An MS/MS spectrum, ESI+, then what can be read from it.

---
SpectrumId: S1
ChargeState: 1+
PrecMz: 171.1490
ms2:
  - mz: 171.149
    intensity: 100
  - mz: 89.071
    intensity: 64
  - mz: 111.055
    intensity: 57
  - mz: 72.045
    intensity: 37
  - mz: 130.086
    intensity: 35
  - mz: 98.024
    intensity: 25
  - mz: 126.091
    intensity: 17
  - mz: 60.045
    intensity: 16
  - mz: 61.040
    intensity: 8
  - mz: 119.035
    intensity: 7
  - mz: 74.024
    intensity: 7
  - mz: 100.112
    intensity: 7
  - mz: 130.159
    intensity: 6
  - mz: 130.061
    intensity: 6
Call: C9H19N2O+; most likely C9H18N2O as [M+H]+. No structure assigned. Estimated probability 0.92. tR 0.3 min.
Peak assignments: 60.045 C2H6NO+ (C7H13N lost); 72.045 C3H6NO+ (C6H13N lost); 89.071 C3H9N2O+ (C6H10 lost); 100.112 C6H14N+ (C3H5NO lost); 126.091 C7H12NO+ (C2H7N lost); 171.149 C9H19N2O+ precursor

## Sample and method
Acquired on: Q Exactive
Run type: blank
Method: C18 RP-UHPLC, Q Exactive, positive mode
Keywords: Urine, Plasma, metabolomics
